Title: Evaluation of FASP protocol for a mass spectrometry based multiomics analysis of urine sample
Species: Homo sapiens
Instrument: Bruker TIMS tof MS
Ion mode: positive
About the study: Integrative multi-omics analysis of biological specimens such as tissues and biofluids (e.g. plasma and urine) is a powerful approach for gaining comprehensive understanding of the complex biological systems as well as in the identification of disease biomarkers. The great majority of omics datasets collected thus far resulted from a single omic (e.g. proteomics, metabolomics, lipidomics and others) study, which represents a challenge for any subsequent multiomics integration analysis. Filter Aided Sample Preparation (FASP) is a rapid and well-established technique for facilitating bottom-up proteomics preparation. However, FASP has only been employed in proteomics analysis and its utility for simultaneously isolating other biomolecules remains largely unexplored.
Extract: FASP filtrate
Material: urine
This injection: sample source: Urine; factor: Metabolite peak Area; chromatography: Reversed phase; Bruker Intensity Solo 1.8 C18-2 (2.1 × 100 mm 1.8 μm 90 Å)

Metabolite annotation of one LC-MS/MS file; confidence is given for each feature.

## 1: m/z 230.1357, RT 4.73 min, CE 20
41.038[28] [C3H5+]
42.034[13] [C2H4N+]
44.050[11] [C2H6N+]
45.056[14]
57.032[36] [C3H5O+]
58.064[15] [C3H8N+]
60.080[55] [C3H10N+]
69.032[20] [C4H5O+]
70.036[15]
70.064[28] [C4H8N+]
84.079[47] [C5H10N+]
85.027[100] [C4H5O2+]
142.084[20] [C7H12NO2+ loss of C4H8O2]
144.098[17]
151.084[15]
171.064[20] [C8H11O4+ loss of C3H9N]
172.066[13]
230.134[18]
What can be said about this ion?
Ion formula C11H20NO4+; adduct and structure open.

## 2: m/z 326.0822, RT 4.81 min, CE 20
121.026[5] [C7H5O2+]
122.058[15] [C7H8NO+]
132.042[8] [C8H6NO+]
133.026[6] [C8H5O2+]
150.053[100] [C8H8NO2+]
151.056[8]
326.083[15] [C14H16NO8+ precursor]
Identity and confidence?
Likely formula C14H15NO8 ([M+H]+, ion C14H16NO8+). Likely class: Organooxygen compounds.

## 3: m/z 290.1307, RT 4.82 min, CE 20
43.017[10] [C2H3O+]
46.029[13] [CH4NO+]
55.054[28] [C4H7+]
70.028[42] [C3H4NO+]
72.080[100] [C4H10N+]
73.083[8]
74.024[8] [C2H4NO2+]
100.038[5] [C4H6NO2+]
118.084[24] [C5H12NO2+]
127.048[7] [C5H7N2O2+]
128.032[4] [C5H6NO3+]
128.068[5]
129.101[20] [C6H13N2O+]
145.059[28] [C5H9N2O3+]
157.095[7] [C7H13N2O2+]
173.053[21] [C6H9N2O4+]
175.106[14] [C7H15N2O3+]
226.115[22]
What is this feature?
Likely formula C11H19N3O6 ([M+H]+, ion C11H20N3O6+).
Candidates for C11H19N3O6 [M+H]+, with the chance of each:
Asp-Gly-Val, CC(C)C(NC(=O)CNC(=O)C(N)CC(=O)O)C(=O)O (0.09)
CC(C)C(NC(=O)CNC(=O)CC(N)C(=O)O)C(=O)O (in silico) (0.05)
none of these (0.86)

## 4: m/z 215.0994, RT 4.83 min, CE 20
42.034[17] [C2H4N+]
43.018[30] [C2H3O+]
44.050[7] [C2H6N+]
53.041[6]
55.053[9] [C4H7+]
56.049[100] [C3H6N+]
60.043[12] [C2H6NO+]
67.053[8] [C5H7+]
70.064[8] [C4H8N+]
72.080[12] [C4H10N+]
82.064[10] [C5H8N+]
84.079[51] [C5H10N+]
100.075[14] [C5H10NO+]
110.058[8] [C6H8NO+]
110.070[5]
126.053[5] [C6H8NO2+ loss of C3H7NO2]
127.084[76] [C6H11N2O+ loss of C3H4O3]
128.068[33] [C6H10NO2+ loss of C3H5NO2]
What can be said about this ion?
Ion formula C9H15N2O4+; adduct and structure open.

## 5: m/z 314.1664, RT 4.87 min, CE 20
61.028[2]
95.059[11] [C5H7N2+]
112.085[15] [C5H10N3+]
113.086[2]
138.089[3]
164.116[19] [C9H14N3+]
165.119[4]
182.126[100] [C9H16N3O+]
183.131[7]
314.166[8] [C14H24N3O5+ precursor]
Identity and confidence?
Likely formula C14H23N3O5 ([M+H]+, ion C14H24N3O5+).

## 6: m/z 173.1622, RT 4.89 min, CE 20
41.038[60] [C3H5+]
42.033[10] [C2H4N+]
42.041[11]
43.053[100] [C3H7+]
44.049[5] [C2H6N+]
44.062[5]
58.064[68] [C3H8N+]
59.072[47]
60.080[32] [C3H10N+]
69.069[30] [C5H9+]
71.048[37] [C4H7O+]
72.050[5]
84.080[14] [C5H10N+ loss of C4H11NO]
86.095[80] [C5H12N+ loss of C4H9NO]
87.099[5]
106.990[4]
117.044[5]
156.134[5]
Annotation?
Ion formula C9H21N2O+; adduct and structure open.

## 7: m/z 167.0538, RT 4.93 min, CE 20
42.034[30] [C2H4N+]
43.029[4]
55.028[35] [C2H3N2+]
56.012[6] [C2H2NO+]
67.029[5] [C3H3N2+]
67.038[2]
69.044[11] [C3H5N2+ loss of C3H2N2O2]
70.029[3] [C3H4NO+ loss of C3H3N3O]
96.054[4] [C4H6N3+ loss of C2HNO2]
97.038[2] [C4H5N2O+ loss of C2H2N2O]
124.049[100] [C5H6N3O+ loss of HNCO]
125.052[5]
135.029[2]
142.058[5]
150.028[22] [C6H4N3O2+ loss of NH3]
151.029[2]
152.030[2]
167.053[66]
Best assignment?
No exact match. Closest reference: 7-MeG, Cn1cnc2[nH]c(=N)nc(O)c21 ([M+H]+ 166.0723), shifted by +0.9840 (+O -HN). Formula C6H6N4O2, [M+H]+. The link is tentative.

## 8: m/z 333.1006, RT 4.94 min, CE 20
42.033[6] [C2H4N+]
55.029[3]
56.048[2]
67.028[2]
124.048[34]
150.027[10]
167.054[100]
168.058[8]
Best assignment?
Ion formula C12H13N8O4+; adduct and structure open.

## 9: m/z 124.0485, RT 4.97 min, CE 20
42.033[100] [C2H4N+ loss of C3H2N2O]
44.012[3]
53.013[4]
53.038[5] [C4H5+ loss of CHN3O]
53.996[2]
54.020[2]
54.032[3]
55.028[59] [C2H3N2+ loss of C3H3NO]
56.013[7] [C2H2NO+ loss of C3H4N2]
67.028[32] [C3H3N2+ loss of C2H3NO]
68.033[2]
68.049[5] [C4H6N+ loss of CN2O]
69.044[32] [C3H5N2+ loss of C2HNO]
70.028[2]
96.054[2]
124.047[5]
Which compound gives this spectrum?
Ion formula C5H6N3O+; adduct and structure open. Co-elutes with 7, which gives this ion as a fragment: possibly formed in the source.

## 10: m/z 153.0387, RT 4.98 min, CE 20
43.018[19] [C2H3O+]
43.029[100]
44.013[61] [CH2NO+]
51.021[13]
53.003[13] [C3HO+]
53.013[46] [C2HN2+]
54.044[21]
55.028[16] [C2H3N2+ loss of C3H2N2O2]
56.048[28]
65.037[27]
69.007[18] [C2HN2O+ loss of C3H4N2O]
70.063[18]
96.020[13] [C3H2N3O+ loss of C2H3NO]
107.067[8]
110.034[27] [C4H4N3O+ loss of HNCO]
136.012[17]
136.074[8]
139.060[13]
Identity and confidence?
Ion formula probably C5H5N4O2+.

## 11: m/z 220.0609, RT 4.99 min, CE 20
42.033[85] [C2H4N+]
43.017[46] [C2H3O+]
44.021[15]
44.979[21] [CHS+]
55.054[13] [C4H7+]
56.048[100] [C3H6N+]
57.033[13] [C3H5O+]
65.040[12]
81.957[14]
83.048[14] [C5H7O+]
84.045[14] [C4H6NO+]
88.036[28]
108.077[16]
130.046[27] [C6H6F2N+ loss of C3H6OS]
144.078[12]
162.049[15]
171.090[12]
173.100[12]
Which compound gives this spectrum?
Formula C9H11F2NOS ([M+H]+), rings plus double bonds: 4. No structure assigned.

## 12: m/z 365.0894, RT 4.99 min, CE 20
43.028[6]
55.028[4] [C2H3N2+]
70.039[2]
98.034[3]
126.028[14]
152.006[3]
155.054[22]
167.054[2]
183.049[100]
184.051[8]
What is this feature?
Ion formula C12H13N8O6+; adduct and structure open. Likely class: Imidazopyrimidines.

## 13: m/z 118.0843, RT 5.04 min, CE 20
42.037[25]
50.015[33]
51.022[44] [C4H3+ loss of CH9NO2]
53.037[52] [C4H5+ loss of CH7NO2]
53.048[19]
55.053[100] [C4H7+ loss of CH5NO2]
56.049[16] [C3H6N+ loss of C2H6O2]
63.022[50]
65.037[36] [C5H5+ loss of 2 H2O + NH3]
66.039[5]
72.081[47] [C4H10N+ loss of CH2O2]
91.053[54]
Best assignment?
Ion formula C5H12NO2+; adduct and structure open. Possibly formed in the source.

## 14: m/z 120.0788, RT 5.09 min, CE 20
41.026[3]
41.038[5] [C3H5+ loss of C5H5N]
42.033[16] [C2H4N+ loss of C6H6]
43.041[4]
50.014[14]
50.020[6]
51.022[74] [C4H3+ loss of C4H7N]
52.016[4]
53.038[100] [C4H5+ loss of C4H5N]
66.041[4]
77.038[7] [C6H5+ loss of C2H5N]
81.033[3]
91.053[13] [C7H7+ loss of CH3N]
93.068[4]
95.052[3]
103.053[40] [C8H7+ loss of NH3]
104.064[3]
120.080[17] [C8H10N+ precursor]
What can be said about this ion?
Ion formula C8H10N+; adduct and structure open.

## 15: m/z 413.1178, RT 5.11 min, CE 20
44.050[3]
97.027[6] [C5H5O2+]
116.015[2]
119.033[5]
122.025[2]
130.049[10] [C5H8NO3+]
136.060[100]
137.062[3]
162.020[10]
172.040[3]
200.036[4]
218.047[4]
260.055[3]
413.117[7]
Which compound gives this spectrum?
Likely formula C15H20N6O6S ([M+H]+, ion C15H21N6O6S+).
Candidates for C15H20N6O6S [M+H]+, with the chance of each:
CC(=O)NC(CSCC1OC(n2cnc3c(N)ncnc32)C(O)C1O)C(=O)O (in silico) (0.22)
none of these (0.78)

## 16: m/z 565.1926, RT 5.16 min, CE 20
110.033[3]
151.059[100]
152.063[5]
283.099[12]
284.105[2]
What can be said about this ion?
Ion formula C22H29N8O10+; adduct and structure open.
Candidates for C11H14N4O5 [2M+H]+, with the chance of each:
6-O-methylinosine, COc1ncnc2c1ncn2C1OC(CO)C(O)C1O (0.30)
1-Methylinosine, Cn1cnc2c(ncn2C2OC(CO)C(O)C2O)c1=O (0.12)
dehydrocoformycin, O=C1CNC=Nc2c1ncn2C1OC(CO)C(O)C1O (0.03)
none of these (0.55)

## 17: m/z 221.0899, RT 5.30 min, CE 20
42.033[27] [C2H4N+]
53.037[38] [C4H5+]
55.018[20] [C3H3O+]
58.996[27]
68.048[16] [C4H6N+]
77.038[29] [C6H5+]
107.052[15]
122.027[14]
130.064[100] [C9H8N+ loss of C2H5NO3]
132.043[40] [C8H6NO+ loss of C3H7NO2]
135.077[20]
148.073[14]
151.121[17]
157.073[25]
158.058[44] [C10H8NO+ loss of CH5NO2]
175.082[18]
176.066[33]
202.051[16]
What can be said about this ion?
Ion formula probably C11H13N2O3+.

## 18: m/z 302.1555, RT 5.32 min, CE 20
43.018[4] [C2H3O+]
44.049[6] [C2H6N+]
53.038[4]
57.032[5] [C3H5O+]
60.080[35] [C3H10N+]
71.047[8] [C4H7O+]
85.027[20] [C4H5O2+]
112.074[4]
113.058[20] [C6H9O2+]
127.037[100] [C6H7O3+]
141.051[6]
144.101[6] [C7H14NO2+]
197.077[25]
198.080[5]
225.073[10] [C11H13O5+ loss of C3H11NO]
243.084[10] [C11H15O6+ loss of C3H9N]
258.107[5]
302.155[47] [C14H24NO6+ precursor]
What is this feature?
Likely formula C14H23NO6 ([M+H]+, ion C14H24NO6+).

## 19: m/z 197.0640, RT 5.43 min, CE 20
41.038[19] [C3H5+]
42.034[9] [C2H4N+]
45.033[6] [C2H5O+]
55.053[6] [C4H7+]
56.048[6] [C3H6N+]
57.044[100] [C2H5N2+]
57.069[22] [C4H9+]
59.047[5]
68.048[7] [C4H6N+]
83.059[5] [C4H7N2+]
85.064[5] [C5H9O+]
95.060[14] [C5H7N2+]
96.043[5]
112.049[4] [C4H6N3O+ loss of C3H3NO2]
112.084[9]
169.069[35] [C6H9N4O2+ loss of CO]
170.072[5]
197.064[38] [C7H9N4O3+ precursor]
What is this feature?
Likely formula C7H8N4O3 ([M+H]+, ion C7H9N4O3+).
Candidates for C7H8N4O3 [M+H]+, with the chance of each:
1,3-dimethyluric acid, Cn1c(=O)c2[nH]c(=O)[nH]c2n(C)c1=O (0.44)
1,9-dimethyluric acid, Cn1c(=O)[nH]c2c([nH]c(=O)n2C)c1=O (0.07)
CN1C(=O)NC2=NC(=O)N(C)C2C1=O (0.04)
none of these (0.45)

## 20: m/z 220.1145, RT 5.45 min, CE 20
41.038[20] [C3H5+]
42.034[19] [C2H4N+]
42.041[8]
43.018[100] [C2H3O+]
45.033[20] [C2H5O+]
53.038[8] [C4H5+]
55.018[12] [C3H3O+]
56.012[33] [C2H2NO+]
57.033[10] [C3H5O+]
57.069[22] [C4H9+]
59.049[38] [C3H7O+]
60.047[9]
70.028[18] [C3H4NO+]
72.044[42] [C3H6NO+]
77.036[9] [C6H5+]
90.054[40] [C3H8NO2+]
172.096[9] [C8H14NO3+ loss of CH4O2]
202.107[13] [C9H16NO4+ loss of H2O]
Annotation?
Likely formula C9H17NO5 ([M+H]+, ion C9H18NO5+).
Candidates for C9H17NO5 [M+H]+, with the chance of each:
pantothenic acid, CC(C)(CO)C(O)C(=O)NCCC(=O)O (0.22)
none of these (0.78)

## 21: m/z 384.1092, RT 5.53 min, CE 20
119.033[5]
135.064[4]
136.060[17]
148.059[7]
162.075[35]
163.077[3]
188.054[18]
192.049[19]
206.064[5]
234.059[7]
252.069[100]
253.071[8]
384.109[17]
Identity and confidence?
S-N6-succinyladenosine, O=C(O)CC(Nc1ncnc2c1ncn2C1OC(CO)C(O)C1O)C(=O)O; C14H17N5O8, [M+H]+. No standard was run. Likely class: Purine nucleosides.
Candidates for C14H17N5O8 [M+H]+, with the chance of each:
S-N6-succinyladenosine, O=C(O)CC(Nc1ncnc2c1ncn2C1OC(CO)C(O)C1O)C(=O)O (0.96)
none of these (0.04)

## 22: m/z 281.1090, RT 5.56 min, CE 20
41.038[13] [C3H5+]
44.049[4] [C2H6N+]
45.033[4] [C2H5O+]
51.022[5] [C4H3+]
53.037[14] [C4H5+]
55.017[6] [C3H3O+]
56.048[27] [C3H6N+]
83.059[5] [C4H7N2+]
84.043[61] [C4H6NO+]
84.079[4] [C5H10N+]
107.047[83] [C7H7O+]
108.051[12]
129.064[7] [C5H9N2O2+]
130.048[100] [C5H8NO3+]
131.051[8]
147.075[10] [C5H11N2O3+]
152.069[14] [C8H10NO2+]
194.023[3]
What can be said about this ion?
Likely formula C13H16N2O5 ([M+H]+, ion C13H17N2O5+).
Candidates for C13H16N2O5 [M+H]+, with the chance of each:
NC(=O)CCC(NC(=O)Cc1ccc(O)cc1)C(=O)O (in silico) (0.21)
3-hydroxyphenylacetoylglutamine, NC(=O)CCC(NC(=O)Cc1cccc(O)c1)C(=O)O (0.08)
none of these (0.71)

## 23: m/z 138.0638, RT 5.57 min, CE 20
42.033[100] [C2H4N+ loss of C4H4N2O]
43.017[4]
43.030[2]
43.039[3]
53.013[5] [C2HN2+ loss of C4H7NO]
54.034[4] [C3H4N+ loss of C3H4N2O]
55.020[2]
56.049[12] [C3H6N+ loss of C3H2N2O]
67.029[2]
68.036[4]
69.044[12] [C3H5N2+ loss of C3H3NO]
83.058[7] [C4H7N2+ loss of C2HNO]
123.043[5]
138.062[2]
Which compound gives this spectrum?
Ion formula C6H8N3O+; adduct and structure open. Possibly formed in the source.

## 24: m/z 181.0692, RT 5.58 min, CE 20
42.033[78] [C2H4N+]
43.017[8] [C2H3O+]
43.037[5]
56.049[4] [C3H6N+]
67.028[16] [C3H3N2+]
69.044[21] [C3H5N2+]
83.060[4]
96.054[4] [C4H6N3+ loss of C3H3NO2]
108.054[11] [C5H6N3+ loss of C2H3NO2]
110.069[19] [C5H8N3+ loss of C2HNO2]
113.033[6] [C4H5N2O2+ loss of C3H4N2]
122.057[6]
123.041[4]
135.065[9] [C6H7N4+ loss of CH2O2]
137.080[14] [C6H9N4+ loss of CO2]
138.065[100] [C6H8N3O+ loss of HNCO]
163.059[23] [C7H7N4O+ loss of H2O]
181.070[91] [C7H9N4O2+ precursor]
Which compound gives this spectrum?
Ion formula C7H9N4O2+; adduct and structure open. Likely class: Imidazopyrimidines.

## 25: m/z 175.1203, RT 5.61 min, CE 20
54.033[18] [C3H4N+]
65.038[25] [C5H5+]
115.052[33] [C9H7+ loss of C2H8N2]
117.057[24]
118.063[19] [C8H8N+ loss of C3H7N]
132.066[26]
132.079[23] [C9H10N+ loss of C2H5N]
133.072[29]
133.088[51]
134.094[29] [C9H12N+ loss of C2H3N]
135.068[17]
143.071[34]
147.103[18]
148.093[20]
148.110[86] [C10H14N+ loss of HCN]
149.112[23]
158.095[46] [C11H12N+ loss of NH3]
175.121[100] [C11H15N2+ precursor]
Annotation?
Ion formula probably C11H15N2+. Possibly formed in the source.

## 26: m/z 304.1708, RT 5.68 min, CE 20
41.037[4]
43.017[100] [C2H3O+]
44.049[3]
45.033[14] [C2H5O+]
55.053[6] [C4H7+]
57.033[44] [C3H5O+]
60.080[16] [C3H10N+]
69.069[11] [C5H9+]
71.012[3]
73.027[10] [C3H5O2+]
85.027[21] [C4H5O2+]
97.029[3]
125.057[10] [C7H9O2+]
129.053[71] [C6H9O3+]
141.016[11] [C6H5O4+]
227.087[3]
245.096[4]
304.170[17] [C14H26NO6+ precursor]
What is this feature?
Ion formula C14H26NO6+; adduct and structure open.

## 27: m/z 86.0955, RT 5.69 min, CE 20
41.037[41] [C3H5+ loss of C2H7N]
43.017[55]
43.054[100] [C3H7+ loss of C2H5N]
44.052[60]
Annotation?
Ion formula C5H12N+; adduct and structure open.

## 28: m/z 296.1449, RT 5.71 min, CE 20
43.019[3]
44.049[6] [C2H6N+]
45.056[4]
57.033[3]
60.080[100] [C3H10N+]
61.081[3]
85.027[78] [C4H5O2+]
86.029[5]
100.075[3]
103.036[3]
107.048[50] [C7H7O+]
144.101[10] [C7H14NO2+]
184.062[3]
198.057[3]
209.130[4]
237.073[24] [C12H13O5+ loss of C3H9N]
264.020[3]
296.145[85] [C15H22NO5+ precursor]
Annotation?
Ion formula C15H22NO5+; adduct and structure open.
Candidates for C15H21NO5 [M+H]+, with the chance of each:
4-hydroxyphenylacetoylcarnitine, C[N+](C)(C)CC(CC(=O)[O-])OC(=O)Cc1ccc(O)cc1 (0.28)
C[N+](C)(C)CC(CC(=O)[O-])OC(=O)Cc1cccc(O)c1 (in silico) (0.03)
none of these (0.69)

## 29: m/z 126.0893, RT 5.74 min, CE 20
41.002[2]
41.038[52] [C3H5+ loss of C4H7NO]
42.033[6] [C2H4N+ loss of C5H8O]
43.054[9] [C3H7+ loss of C4H5NO]
53.001[3]
53.037[2]
55.017[5] [C3H3O+ loss of C4H9N]
55.053[4] [C4H7+ loss of C3H5NO]
56.049[3]
58.065[5] [C3H8N+ loss of C4H4O]
68.049[9] [C4H6N+ loss of C3H6O]
69.033[53] [C4H5O+ loss of C3H7N]
70.064[100] [C4H8N+ loss of C3H4O]
80.048[5] [C5H6N+ loss of C2H6O]
98.058[59] [C5H8NO+ loss of C2H4]
126.090[46] [C7H12NO+ precursor]
Identity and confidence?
Ion formula C7H12NO+; adduct and structure open. Possibly formed in the source.
